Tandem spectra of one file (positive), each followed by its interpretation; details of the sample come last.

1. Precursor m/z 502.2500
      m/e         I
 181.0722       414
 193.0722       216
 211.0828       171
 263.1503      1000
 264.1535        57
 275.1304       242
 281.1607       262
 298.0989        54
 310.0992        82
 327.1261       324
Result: Not annotated. RT = 141 s

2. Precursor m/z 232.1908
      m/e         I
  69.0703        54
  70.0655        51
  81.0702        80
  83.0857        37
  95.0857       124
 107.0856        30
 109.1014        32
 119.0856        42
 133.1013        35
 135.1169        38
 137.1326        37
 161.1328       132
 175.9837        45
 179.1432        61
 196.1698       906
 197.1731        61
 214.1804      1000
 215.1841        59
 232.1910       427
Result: Ion C12H26NO3+, likely [M+H]+ of C12H25NO3; structure open. RT = 142 s.
Assigned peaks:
- 232.1910 = C12H26NO3+ precursor
- 214.1804 = C12H24NO2+ (loss of H2O)
- 196.1698 = C12H22NO+ (loss of 2 H2O)
- 179.1432 = C12H19O+ (loss of 2 H2O + NH3)
- 161.1328 = C12H17+ (loss of H9NO3)
- 119.0856 = C9H11+ (loss of C3H15NO3)
- 95.0857 = C7H11+ (loss of C5H15NO3)
- 81.0702 = C6H9+ (loss of C6H17NO3)
- 70.0655 = C4H8N+ (loss of C8H18O3)
- 69.0703 = C5H9+ (loss of C7H17NO3)

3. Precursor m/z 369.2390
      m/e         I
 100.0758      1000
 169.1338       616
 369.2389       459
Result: Best ion formula, uncertain: C19H33N2O5+. RT = 142 s.
Assigned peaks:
- 369.2389 = C19H33N2O5+ precursor
- 169.1338 = C9H17N2O+
- 100.0758 = C5H10NO+

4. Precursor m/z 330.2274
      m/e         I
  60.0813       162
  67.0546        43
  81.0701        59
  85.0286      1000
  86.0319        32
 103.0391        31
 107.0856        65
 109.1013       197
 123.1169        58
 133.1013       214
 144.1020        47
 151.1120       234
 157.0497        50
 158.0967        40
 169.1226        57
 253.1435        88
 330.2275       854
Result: Fragments are those of a acylcarnitine. Mass fits CAR 10:1;O, C17H31NO5, as [M+H]+. RT = 143 s.
Assigned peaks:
- 330.2275 = C17H32NO5+ precursor
- 253.1435 = C14H21O4+ (loss of C3H11NO)
- 169.1226 = C10H17O2+ (loss of C7H15NO3)
- 158.0967 = C11H12N+ (loss of C6H20O5)
- 157.0497 = C7H9O4+ (loss of C10H23NO)
- 151.1120 = C10H15O+ (loss of C7H17NO4)
- 144.1020 = C7H14NO2+ (loss of C10H18O3)
- 133.1013 = C10H13+ (loss of C7H19NO5)
- 123.1169 = C9H15+
- 109.1013 = C8H13+
- 107.0856 = C8H11+
- 85.0286 = C4H5O2+
- 81.0701 = C6H9+
- 67.0546 = C5H7+
- 60.0813 = C3H10N+

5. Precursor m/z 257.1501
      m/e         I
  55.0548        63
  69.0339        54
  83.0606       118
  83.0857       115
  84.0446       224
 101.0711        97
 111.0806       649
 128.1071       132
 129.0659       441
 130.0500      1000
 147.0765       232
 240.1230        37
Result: Ion C12H21N2O4+, likely [M+H]+ of C12H20N2O4; structure open. Class: Carboxylic acids and derivatives. RT = 145 s.
Assigned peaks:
- 147.0765 = C5H11N2O3+ (loss of C7H10O)
- 130.0500 = C5H8NO3+ (loss of C7H13NO)
- 129.0659 = C5H9N2O2+ (loss of C7H12O2)
- 128.1071 = C7H14NO+ (loss of C5H7NO3)
- 111.0806 = C7H11O+ (loss of C5H10N2O3)
- 101.0711 = C4H9N2O+ (loss of C8H12O3)
- 84.0446 = C4H6NO+ (loss of C8H15NO3)
- 83.0857 = C6H11+ (loss of C6H10N2O4)
- 83.0606 = C4H7N2+ (loss of C8H14O4)
- 69.0339 = C4H5O+ (loss of C8H16N2O3)
- 55.0548 = C4H7+
Structure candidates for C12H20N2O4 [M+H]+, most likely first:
- N(2)-[(2E)-3-methylhex-2-enoyl]-glutamine, CCCC(C)=CC(=O)NC(CCC(N)=O)C(=O)O, p=0.17
- 5-amino-2-(hept-2-enoylamino)-5-oxopentanoic acid, CCCCC=CC(=O)NC(CCC(N)=O)C(=O)O (in silico), p=0.06
- not listed, p=0.77

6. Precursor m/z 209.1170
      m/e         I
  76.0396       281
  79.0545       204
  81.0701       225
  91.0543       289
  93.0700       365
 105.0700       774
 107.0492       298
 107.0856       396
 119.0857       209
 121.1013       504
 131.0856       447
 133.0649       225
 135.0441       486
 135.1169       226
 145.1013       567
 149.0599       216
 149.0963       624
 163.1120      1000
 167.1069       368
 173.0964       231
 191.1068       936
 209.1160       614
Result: Composition C12H17O3+; not identified further. May be an in-source fragment. RT = 145 s.
Assigned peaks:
- 209.1160 = C12H17O3+ precursor
- 191.1068 = C12H15O2+ (loss of H2O)
- 173.0964 = C12H13O+ (loss of 2 H2O)
- 167.1069 = C10H15O2+ (loss of C2H2O)
- 163.1120 = C11H15O+ (loss of CH2O2)
- 149.0963 = C10H13O+ (loss of C2H4O2)
- 149.0599 = C9H9O2+ (loss of C3H8O)
- 145.1013 = C11H13+ (loss of CH2O2 + H2O)
- 135.1169 = C10H15+ (loss of C2H2O3)
- 135.0441 = C8H7O2+ (loss of C4H10O)
- 133.0649 = C9H9O+ (loss of C3H8O2)
- 131.0856 = C10H11+ (loss of C2H6O3)
- 121.1013 = C9H13+ (loss of C3H4O3)
- 119.0857 = C9H11+ (loss of C3H6O3)
- 107.0856 = C8H11+ (loss of C4H6O3)
- 107.0492 = C7H7O+ (loss of C5H10O2)
- 105.0700 = C8H9+ (loss of C4H8O3)
- 93.0700 = C7H9+ (loss of C5H8O3)
- 91.0543 = C7H7+ (loss of C5H10O3)
- 81.0701 = C6H9+ (loss of C6H8O3)
- 79.0545 = C6H7+ (loss of C6H10O3)

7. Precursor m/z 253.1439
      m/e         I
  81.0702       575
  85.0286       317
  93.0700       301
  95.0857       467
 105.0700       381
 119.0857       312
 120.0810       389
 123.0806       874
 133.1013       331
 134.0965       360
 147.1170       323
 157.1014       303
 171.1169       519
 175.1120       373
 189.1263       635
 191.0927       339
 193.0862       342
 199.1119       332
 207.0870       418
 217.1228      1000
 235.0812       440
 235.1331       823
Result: Precursor ion composition C14H21O4+; no structure assigned. RT = 146 s.
Assigned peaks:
- 235.1331 = C14H19O3+ (loss of H2O)
- 217.1228 = C14H17O2+ (loss of 2 H2O)
- 199.1119 = C14H15O+ (loss of 3 H2O)
- 193.0862 = C11H13O3+ (loss of C3H8O)
- 175.1120 = C12H15O+ (loss of C2H6O3)
- 171.1169 = C13H15+ (loss of CH6O4)
- 157.1014 = C12H13+ (loss of C2H8O4)
- 147.1170 = C11H15+ (loss of C3H6O4)
- 133.1013 = C10H13+ (loss of C4H8O4)
- 123.0806 = C8H11O+ (loss of C6H10O3)
- 119.0857 = C9H11+ (loss of C5H10O4)
- 105.0700 = C8H9+ (loss of C6H12O4)
- 95.0857 = C7H11+ (loss of C7H10O4)
- 93.0700 = C7H9+ (loss of C7H12O4)
- 85.0286 = C4H5O2+ (loss of C10H16O2)
- 81.0702 = C6H9+ (loss of C8H12O4)

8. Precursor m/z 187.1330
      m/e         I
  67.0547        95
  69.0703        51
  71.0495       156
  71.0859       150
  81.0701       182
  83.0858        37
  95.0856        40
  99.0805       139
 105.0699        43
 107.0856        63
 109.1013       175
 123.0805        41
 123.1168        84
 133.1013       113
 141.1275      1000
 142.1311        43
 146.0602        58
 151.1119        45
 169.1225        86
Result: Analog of 3-hydroxy-8-undecenoic acid (CCC=CCCCCC(O)CC(=O)O); mass difference -14.0157, -CH2. So [M+H]+ of C10H18O3. The scaffold is a hypothesis. RT = 147 s.
Assigned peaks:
- 169.1225 = C10H17O2+ (loss of H2O)
- 151.1119 = C10H15O+ (loss of 2 H2O)
- 141.1275 = C9H17O+ (loss of CH2O2)
- 133.1013 = C10H13+ (loss of 3 H2O)
- 123.1168 = C9H15+ (loss of CH2O2 + H2O)
- 123.0805 = C8H11O+ (loss of C2H8O2)
- 109.1013 = C8H13+ (loss of C2H6O3)
- 107.0856 = C8H11+ (loss of C2H8O3)
- 105.0699 = C8H9+ (loss of C2H10O3)
- 95.0856 = C7H11+ (loss of C3H8O3)
- 83.0858 = C6H11+ (loss of C4H8O3)
- 81.0701 = C6H9+ (loss of C4H10O3)
- 71.0859 = C5H11+ (loss of C5H8O3)
- 71.0495 = C4H7O+ (loss of C6H12O2)
- 69.0703 = C5H9+ (loss of C5H10O3)
- 67.0547 = C5H7+ (loss of C5H12O3)

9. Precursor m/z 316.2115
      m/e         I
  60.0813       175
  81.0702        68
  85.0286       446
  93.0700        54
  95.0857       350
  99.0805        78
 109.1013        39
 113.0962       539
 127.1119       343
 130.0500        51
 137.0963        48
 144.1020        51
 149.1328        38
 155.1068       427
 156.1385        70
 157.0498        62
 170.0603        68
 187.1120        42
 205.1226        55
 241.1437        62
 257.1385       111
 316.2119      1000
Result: [M+H]+ of CAR 9:1;O, C16H29NO5 (rule-based lipid annotation). RT = 148 s.
Assigned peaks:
- 316.2119 = C16H30NO5+ precursor
- 257.1385 = C13H21O5+ (loss of C3H9N)
- 241.1437 = C13H21O4+ (loss of C3H9NO)
- 205.1226 = C13H17O2+ (loss of C3H13NO3)
- 187.1120 = C13H15O+ (loss of C3H15NO4)
- 157.0498 = C7H9O4+ (loss of C9H21NO)
- 156.1385 = C9H18NO+ (loss of C7H12O4)
- 155.1068 = C9H15O2+ (loss of C7H15NO3)
- 149.1328 = C11H17+ (loss of C5H13NO5)
- 144.1020 = C7H14NO2+ (loss of C9H16O3)
- 137.0963 = C9H13O+ (loss of C7H17NO4)
- 130.0500 = C5H8NO3+ (loss of C11H22O2)
- 127.1119 = C8H15O+ (loss of C8H15NO4)
- 113.0962 = C7H13O+
- 109.1013 = C8H13+
- 99.0805 = C6H11O+
- 95.0857 = C7H11+
- 93.0700 = C7H9+
- 85.0286 = C4H5O2+
- 81.0702 = C6H9+
- 60.0813 = C3H10N+

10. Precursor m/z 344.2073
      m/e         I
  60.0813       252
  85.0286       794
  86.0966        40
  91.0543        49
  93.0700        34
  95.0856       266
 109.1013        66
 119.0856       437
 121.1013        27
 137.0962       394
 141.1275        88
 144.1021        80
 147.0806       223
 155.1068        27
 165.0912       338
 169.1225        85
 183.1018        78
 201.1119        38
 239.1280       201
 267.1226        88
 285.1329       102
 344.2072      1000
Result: Lipid: CAR 10:2;O2 (C17H29NO6, [M+H]+). RT = 149 s.
Assigned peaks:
- 344.2072 = C17H30NO6+ precursor
- 285.1329 = C14H21O6+ (loss of C3H9N)
- 267.1226 = C14H19O5+ (loss of C3H11NO)
- 239.1280 = C13H19O4+ (loss of C4H11NO2)
- 201.1119 = C10H17O4+ (loss of C7H13NO2)
- 183.1018 = C10H15O3+ (loss of C7H15NO3)
- 169.1225 = C10H17O2+ (loss of C7H13NO4)
- 165.0912 = C10H13O2+ (loss of C7H17NO4)
- 147.0806 = C10H11O+ (loss of C7H19NO5)
- 144.1021 = C7H14NO2+
- 141.1275 = C9H17O+
- 137.0962 = C9H13O+
- 119.0856 = C9H11+
- 109.1013 = C8H13+
- 95.0856 = C7H11+
- 93.0700 = C7H9+
- 91.0543 = C7H7+
- 86.0966 = C5H12N+
- 85.0286 = C4H5O2+
- 60.0813 = C3H10N+

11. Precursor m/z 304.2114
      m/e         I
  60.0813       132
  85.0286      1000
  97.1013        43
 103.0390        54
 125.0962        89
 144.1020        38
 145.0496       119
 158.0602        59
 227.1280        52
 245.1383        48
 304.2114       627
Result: acylcarnitine; CAR 8:0;O; C15H29NO5; [M+H]+. RT = 149 s.
Assigned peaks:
- 304.2114 = C15H30NO5+ precursor
- 245.1383 = C12H21O5+ (loss of C3H9N)
- 227.1280 = C12H19O4+ (loss of C3H11NO)
- 145.0496 = C6H9O4+ (loss of C9H21NO)
- 125.0962 = C8H13O+ (loss of C7H17NO4)
- 103.0390 = C4H7O3+
- 97.1013 = C7H13+
- 85.0286 = C4H5O2+
- 60.0813 = C3H10N+

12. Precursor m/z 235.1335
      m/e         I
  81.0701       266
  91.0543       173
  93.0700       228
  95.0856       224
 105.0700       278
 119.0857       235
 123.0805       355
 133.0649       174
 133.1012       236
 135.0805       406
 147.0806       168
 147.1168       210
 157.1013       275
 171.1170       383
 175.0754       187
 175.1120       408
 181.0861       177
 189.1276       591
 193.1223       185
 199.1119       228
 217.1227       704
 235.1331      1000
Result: Composition C14H19O3+; not identified further. Co-elutes with scan 7, which gives this ion as a fragment: possibly formed in the source. RT = 150 s.
Assigned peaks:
- 235.1331 = C14H19O3+ precursor
- 217.1227 = C14H17O2+ (loss of H2O)
- 199.1119 = C14H15O+ (loss of 2 H2O)
- 193.1223 = C12H17O2+ (loss of C2H2O)
- 189.1276 = C13H17O+ (loss of CH2O2)
- 181.0861 = C10H13O3+ (loss of C4H6)
- 175.1120 = C12H15O+ (loss of C2H4O2)
- 175.0754 = C11H11O2+ (loss of C3H8O)
- 171.1170 = C13H15+ (loss of CH2O2 + H2O)
- 157.1013 = C12H13+ (loss of C2H6O3)
- 147.1168 = C11H15+ (loss of C3H4O3)
- 147.0806 = C10H11O+ (loss of C4H8O2)
- 135.0805 = C9H11O+ (loss of C5H8O2)
- 133.1012 = C10H13+ (loss of C4H6O3)
- 133.0649 = C9H9O+ (loss of C5H10O2)
- 123.0805 = C8H11O+ (loss of C6H8O2)
- 119.0857 = C9H11+ (loss of C5H8O3)
- 105.0700 = C8H9+ (loss of C6H10O3)
- 95.0856 = C7H11+ (loss of C7H8O3)
- 93.0700 = C7H9+ (loss of C7H10O3)
- 91.0543 = C7H7+ (loss of C7H12O3)
- 81.0701 = C6H9+ (loss of C8H10O3)

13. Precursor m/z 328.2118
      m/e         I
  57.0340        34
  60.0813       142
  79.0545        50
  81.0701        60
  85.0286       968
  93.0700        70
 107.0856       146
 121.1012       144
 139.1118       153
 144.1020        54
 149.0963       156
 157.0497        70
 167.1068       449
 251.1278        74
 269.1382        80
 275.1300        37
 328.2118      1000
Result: Lipid: CAR 10:2;O (C17H29NO5, [M+H]+). RT = 150 s.
Assigned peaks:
- 328.2118 = C17H30NO5+ precursor
- 269.1382 = C14H21O5+ (loss of C3H9N)
- 251.1278 = C14H19O4+ (loss of C3H11NO)
- 167.1068 = C10H15O2+ (loss of C7H15NO3)
- 157.0497 = C7H9O4+ (loss of C10H21NO)
- 149.0963 = C10H13O+ (loss of C7H17NO4)
- 144.1020 = C7H14NO2+ (loss of C10H16O3)
- 139.1118 = C9H15O+ (loss of C8H15NO4)
- 121.1012 = C9H13+
- 107.0856 = C8H11+
- 93.0700 = C7H9+
- 85.0286 = C4H5O2+
- 81.0701 = C6H9+
- 79.0545 = C6H7+
- 60.0813 = C3H10N+

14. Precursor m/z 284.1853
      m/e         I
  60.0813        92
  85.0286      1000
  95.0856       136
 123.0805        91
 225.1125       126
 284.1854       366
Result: [M+H]+ of CAR 8:2, C15H25NO4 (rule-based lipid annotation). RT = 151 s.
Assigned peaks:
- 284.1854 = C15H26NO4+ precursor
- 225.1125 = C12H17O4+ (loss of C3H9N)
- 123.0805 = C8H11O+ (loss of C7H15NO3)
- 95.0856 = C7H11+ (loss of C8H15NO4)
- 85.0286 = C4H5O2+ (loss of C11H21NO2)
- 60.0813 = C3H10N+

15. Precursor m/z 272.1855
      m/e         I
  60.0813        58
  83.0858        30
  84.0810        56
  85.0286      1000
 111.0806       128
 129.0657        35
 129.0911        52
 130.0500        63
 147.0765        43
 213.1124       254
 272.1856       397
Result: acylcarnitine; CAR 7:1; C14H25NO4; [M+H]+. RT = 152 s.
Assigned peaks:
- 272.1856 = C14H26NO4+ precursor
- 213.1124 = C11H17O4+ (loss of C3H9N)
- 130.0500 = C5H8NO3+ (loss of C9H18O)
- 129.0911 = C7H13O2+ (loss of C7H13NO2)
- 111.0806 = C7H11O+ (loss of C7H15NO3)
- 85.0286 = C4H5O2+ (loss of C10H21NO2)
- 84.0810 = C5H10N+ (loss of C9H16O4)
- 60.0813 = C3H10N+

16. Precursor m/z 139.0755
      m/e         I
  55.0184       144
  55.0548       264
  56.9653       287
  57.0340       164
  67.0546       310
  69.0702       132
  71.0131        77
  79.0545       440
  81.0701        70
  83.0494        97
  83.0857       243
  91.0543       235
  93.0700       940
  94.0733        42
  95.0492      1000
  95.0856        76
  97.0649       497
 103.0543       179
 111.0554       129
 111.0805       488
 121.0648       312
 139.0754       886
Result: Composition C8H11O2+; not identified further. RT = 153 s.
Assigned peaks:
- 139.0754 = C8H11O2+ precursor
- 121.0648 = C8H9O+ (loss of H2O)
- 111.0805 = C7H11O+ (loss of CO)
- 103.0543 = C8H7+ (loss of 2 H2O)
- 97.0649 = C6H9O+ (loss of C2H2O)
- 95.0856 = C7H11+ (loss of CO2)
- 95.0492 = C6H7O+ (loss of C2H4O)
- 93.0700 = C7H9+ (loss of CH2O2)
- 91.0543 = C7H7+ (loss of CH4O2)
- 83.0857 = C6H11+ (loss of C2O2)
- 83.0494 = C5H7O+ (loss of C3H4O)
- 81.0701 = C6H9+ (loss of C2H2O2)
- 79.0545 = C6H7+ (loss of C2H4O2)
- 71.0131 = C3H3O2+ (loss of C5H8)
- 69.0702 = C5H9+ (loss of C3H2O2)
- 67.0546 = C5H7+ (loss of C3H4O2)
- 57.0340 = C3H5O+ (loss of C5H6O)
- 55.0548 = C4H7+ (loss of C4H4O2)
- 55.0184 = C3H3O+ (loss of C5H8O)

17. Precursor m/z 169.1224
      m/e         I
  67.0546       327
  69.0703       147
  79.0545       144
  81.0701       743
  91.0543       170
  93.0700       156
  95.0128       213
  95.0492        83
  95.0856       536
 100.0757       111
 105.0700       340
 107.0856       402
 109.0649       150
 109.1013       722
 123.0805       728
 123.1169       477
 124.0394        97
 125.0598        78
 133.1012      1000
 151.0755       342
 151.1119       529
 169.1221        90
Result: Composition C10H17O2+; not identified further. Class: Lactones. RT = 153 s.
Assigned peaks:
- 169.1221 = C10H17O2+ precursor
- 151.1119 = C10H15O+ (loss of H2O)
- 133.1012 = C10H13+ (loss of 2 H2O)
- 125.0598 = C7H9O2+ (loss of C3H8)
- 123.1169 = C9H15+ (loss of CH2O2)
- 123.0805 = C8H11O+ (loss of C2H6O)
- 109.1013 = C8H13+ (loss of C2H4O2)
- 109.0649 = C7H9O+ (loss of C3H8O)
- 107.0856 = C8H11+ (loss of C2H6O2)
- 105.0700 = C8H9+ (loss of C2H8O2)
- 95.0856 = C7H11+ (loss of C3H6O2)
- 95.0492 = C6H7O+ (loss of C4H10O)
- 93.0700 = C7H9+ (loss of C3H8O2)
- 91.0543 = C7H7+ (loss of C3H10O2)
- 81.0701 = C6H9+ (loss of C4H8O2)
- 79.0545 = C6H7+ (loss of C4H10O2)
- 69.0703 = C5H9+ (loss of C5H8O2)
- 67.0546 = C5H7+ (loss of C5H10O2)

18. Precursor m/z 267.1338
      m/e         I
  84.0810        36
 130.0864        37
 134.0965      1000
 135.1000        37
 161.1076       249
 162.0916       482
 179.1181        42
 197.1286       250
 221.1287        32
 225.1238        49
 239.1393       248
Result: Ion C13H19N2O4+, likely [M+H]+ of C13H18N2O4; structure open. Class: Carboxylic acids and derivatives. RT = 153 s.
Assigned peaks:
- 239.1393 = C12H19N2O3+ (loss of CO)
- 225.1238 = C11H17N2O3+ (loss of C2H2O)
- 197.1286 = C10H17N2O2+ (loss of C3H2O2)
- 179.1181 = C10H15N2O+ (loss of C3H4O3)
- 162.0916 = C10H12NO+ (loss of C3H7NO3)
- 161.1076 = C10H13N2+ (loss of C3H6O4)
- 134.0965 = C9H12N+ (loss of C4H7NO4)
Structure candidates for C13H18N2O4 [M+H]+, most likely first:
- CC(=O)NC(CCCCn1cccc1C=O)C(=O)O (in silico), p=0.19
- not listed, p=0.81

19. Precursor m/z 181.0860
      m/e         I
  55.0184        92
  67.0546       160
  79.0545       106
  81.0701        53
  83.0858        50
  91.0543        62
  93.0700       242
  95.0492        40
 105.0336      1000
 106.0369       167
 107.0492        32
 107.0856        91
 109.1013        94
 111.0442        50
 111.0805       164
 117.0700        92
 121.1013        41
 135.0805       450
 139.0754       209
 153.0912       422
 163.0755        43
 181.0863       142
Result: Composition C10H13O3+; not identified further. RT = 155 s.
Assigned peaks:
- 181.0863 = C10H13O3+ precursor
- 163.0755 = C10H11O2+ (loss of H2O)
- 153.0912 = C9H13O2+ (loss of CO)
- 139.0754 = C8H11O2+ (loss of C2H2O)
- 135.0805 = C9H11O+ (loss of CH2O2)
- 117.0700 = C9H9+ (loss of CH2O2 + H2O)
- 111.0805 = C7H11O+ (loss of C3H2O2)
- 111.0442 = C6H7O2+ (loss of C4H6O)
- 109.1013 = C8H13+ (loss of C2O3)
- 107.0856 = C8H11+ (loss of C2H2O3)
- 105.0336 = C7H5O+ (loss of C3H8O2)
- 95.0492 = C6H7O+ (loss of C4H6O2)
- 93.0700 = C7H9+ (loss of C3H4O3)
- 91.0543 = C7H7+ (loss of C3H6O3)
- 83.0858 = C6H11+ (loss of C4H2O3)
- 81.0701 = C6H9+ (loss of C4H4O3)
- 79.0545 = C6H7+ (loss of C4H6O3)
- 67.0546 = C5H7+ (loss of C5H6O3)
- 55.0184 = C3H3O+ (loss of C7H10O2)

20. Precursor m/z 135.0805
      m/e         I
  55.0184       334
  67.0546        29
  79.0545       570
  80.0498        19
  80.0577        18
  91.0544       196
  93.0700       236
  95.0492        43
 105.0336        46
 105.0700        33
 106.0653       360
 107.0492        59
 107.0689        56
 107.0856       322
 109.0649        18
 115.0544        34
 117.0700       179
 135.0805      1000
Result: Composition C9H11O+; not identified further. RT = 155 s.
Assigned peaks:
- 135.0805 = C9H11O+ precursor
- 117.0700 = C9H9+ (loss of H2O)
- 107.0856 = C8H11+ (loss of CO)
- 107.0492 = C7H7O+ (loss of C2H4)
- 105.0700 = C8H9+ (loss of CH2O)
- 105.0336 = C7H5O+ (loss of C2H6)
- 95.0492 = C6H7O+ (loss of C3H4)
- 93.0700 = C7H9+ (loss of C2H2O)
- 91.0544 = C7H7+ (loss of C2H4O)
- 79.0545 = C6H7+ (loss of C3H4O)
- 67.0546 = C5H7+ (loss of C4H4O)
- 55.0184 = C3H3O+ (loss of C6H8)

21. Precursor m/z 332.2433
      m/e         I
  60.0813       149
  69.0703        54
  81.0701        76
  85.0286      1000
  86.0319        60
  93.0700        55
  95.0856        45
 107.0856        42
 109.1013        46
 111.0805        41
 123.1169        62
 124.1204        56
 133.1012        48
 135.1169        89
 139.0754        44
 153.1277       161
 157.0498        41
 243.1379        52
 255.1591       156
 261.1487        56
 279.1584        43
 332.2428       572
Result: acylcarnitine; CAR 10:0;O; C17H33NO5; [M+H]+. RT = 156 s.
Assigned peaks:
- 332.2428 = C17H34NO5+ precursor
- 255.1591 = C14H23O4+ (loss of C3H11NO)
- 157.0498 = C7H9O4+ (loss of C10H25NO)
- 153.1277 = C10H17O+ (loss of C7H17NO4)
- 139.0754 = C8H11O2+ (loss of C9H23NO3)
- 135.1169 = C10H15+ (loss of C7H19NO5)
- 133.1012 = C10H13+ (loss of C7H21NO5)
- 123.1169 = C9H15+
- 111.0805 = C7H11O+
- 109.1013 = C8H13+
- 107.0856 = C8H11+
- 95.0856 = C7H11+
- 93.0700 = C7H9+
- 85.0286 = C4H5O2+
- 81.0701 = C6H9+
- 69.0703 = C5H9+
- 60.0813 = C3H10N+

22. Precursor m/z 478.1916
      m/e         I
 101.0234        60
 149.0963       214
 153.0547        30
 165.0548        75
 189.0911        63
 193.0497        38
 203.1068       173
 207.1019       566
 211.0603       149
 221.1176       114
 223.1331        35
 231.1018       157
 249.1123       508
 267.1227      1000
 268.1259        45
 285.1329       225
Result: Ion C20H32NO12+, likely [M+NH4]+ of C20H28O12; structure open. RT = 156 s.
Assigned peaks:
- 285.1329 = C14H21O6+ (loss of C6H11NO6)
- 267.1227 = C14H19O5+
- 249.1123 = C14H17O4+
- 231.1018 = C14H15O3+
- 221.1176 = C13H17O3+
- 211.0603 = C10H11O5+
- 207.1019 = C12H15O3+
- 203.1068 = C13H15O2+
- 189.0911 = C12H13O2+
- 165.0548 = C9H9O3+
- 149.0963 = C10H13O+
- 101.0234 = C4H5O3+

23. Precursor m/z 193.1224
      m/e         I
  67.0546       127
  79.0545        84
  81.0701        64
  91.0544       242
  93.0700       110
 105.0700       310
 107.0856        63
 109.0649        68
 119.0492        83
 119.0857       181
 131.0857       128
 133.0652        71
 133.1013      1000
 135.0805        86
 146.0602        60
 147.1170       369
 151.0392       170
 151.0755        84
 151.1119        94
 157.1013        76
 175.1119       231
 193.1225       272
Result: Composition C12H17O2+; not identified further. RT = 156 s.
Assigned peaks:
- 193.1225 = C12H17O2+ precursor
- 175.1119 = C12H15O+ (loss of H2O)
- 157.1013 = C12H13+ (loss of 2 H2O)
- 151.1119 = C10H15O+ (loss of C2H2O)
- 151.0755 = C9H11O2+ (loss of C3H6)
- 147.1170 = C11H15+ (loss of CH2O2)
- 135.0805 = C9H11O+ (loss of C3H6O)
- 133.1013 = C10H13+ (loss of C2H4O2)
- 133.0652 = C9H9O+ (loss of C3H8O)
- 131.0857 = C10H11+ (loss of C2H6O2)
- 119.0857 = C9H11+ (loss of C3H6O2)
- 119.0492 = C8H7O+ (loss of C4H10O)
- 109.0649 = C7H9O+ (loss of C5H8O)
- 107.0856 = C8H11+ (loss of C4H6O2)
- 105.0700 = C8H9+ (loss of C4H8O2)
- 93.0700 = C7H9+ (loss of C5H8O2)
- 91.0544 = C7H7+ (loss of C5H10O2)
- 81.0701 = C6H9+ (loss of C6H8O2)
- 79.0545 = C6H7+ (loss of C6H10O2)
- 67.0546 = C5H7+ (loss of C7H10O2)

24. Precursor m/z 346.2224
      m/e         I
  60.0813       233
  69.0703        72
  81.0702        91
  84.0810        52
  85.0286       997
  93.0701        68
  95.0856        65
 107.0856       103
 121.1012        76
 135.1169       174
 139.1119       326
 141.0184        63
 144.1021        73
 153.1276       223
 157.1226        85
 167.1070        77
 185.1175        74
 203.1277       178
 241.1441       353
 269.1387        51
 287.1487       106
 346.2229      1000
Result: CAR 10:1;O2, C17H31NO6, [M+H]+; acylcarnitine by its class-specific fragments. RT = 157 s.
Assigned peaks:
- 346.2229 = C17H32NO6+ precursor
- 287.1487 = C14H23O6+ (loss of C3H9N)
- 269.1387 = C14H21O5+ (loss of C3H11NO)
- 241.1441 = C13H21O4+ (loss of C4H11NO2)
- 203.1277 = C10H19O4+ (loss of C7H13NO2)
- 185.1175 = C10H17O3+ (loss of C7H15NO3)
- 167.1070 = C10H15O2+ (loss of C7H17NO4)
- 157.1226 = C9H17O2+ (loss of C8H15NO4)
- 153.1276 = C10H17O+ (loss of C7H15NO5)
- 144.1021 = C7H14NO2+
- 141.0184 = C6H5O4+
- 139.1119 = C9H15O+
- 135.1169 = C10H15+
- 121.1012 = C9H13+
- 107.0856 = C8H11+
- 95.0856 = C7H11+
- 93.0701 = C7H9+
- 85.0286 = C4H5O2+
- 84.0810 = C5H10N+
- 81.0702 = C6H9+
- 69.0703 = C5H9+
- 60.0813 = C3H10N+

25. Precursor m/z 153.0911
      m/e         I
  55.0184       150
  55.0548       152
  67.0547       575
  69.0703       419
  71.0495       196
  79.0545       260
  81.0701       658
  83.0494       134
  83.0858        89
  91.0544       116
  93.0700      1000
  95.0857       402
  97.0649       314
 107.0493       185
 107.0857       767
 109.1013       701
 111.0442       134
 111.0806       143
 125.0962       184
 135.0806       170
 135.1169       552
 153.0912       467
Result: Composition C9H13O2+; not identified further. RT = 157 s.
Assigned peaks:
- 153.0912 = C9H13O2+ precursor
- 135.0806 = C9H11O+ (loss of H2O)
- 125.0962 = C8H13O+ (loss of CO)
- 111.0806 = C7H11O+ (loss of C2H2O)
- 111.0442 = C6H7O2+ (loss of C3H6)
- 109.1013 = C8H13+ (loss of CO2)
- 107.0857 = C8H11+ (loss of CH2O2)
- 107.0493 = C7H7O+ (loss of C2H6O)
- 97.0649 = C6H9O+ (loss of C3H4O)
- 95.0857 = C7H11+ (loss of C2H2O2)
- 93.0700 = C7H9+ (loss of C2H4O2)
- 91.0544 = C7H7+ (loss of C2H6O2)
- 83.0858 = C6H11+ (loss of C3H2O2)
- 83.0494 = C5H7O+ (loss of C4H6O)
- 81.0701 = C6H9+ (loss of C3H4O2)
- 79.0545 = C6H7+ (loss of C3H6O2)
- 71.0495 = C4H7O+ (loss of C5H6O)
- 69.0703 = C5H9+ (loss of C4H4O2)
- 67.0547 = C5H7+ (loss of C4H6O2)
- 55.0548 = C4H7+ (loss of C5H6O2)
- 55.0184 = C3H3O+ (loss of C6H10O)

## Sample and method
Species: Homo sapiens
Acquired on: Q Exactive
Sample: material: urine; method: C18 positive ESI, Q Exactive; clinical group: healthy; extract: methanol
Title: Amerindians UrbanizationGradient
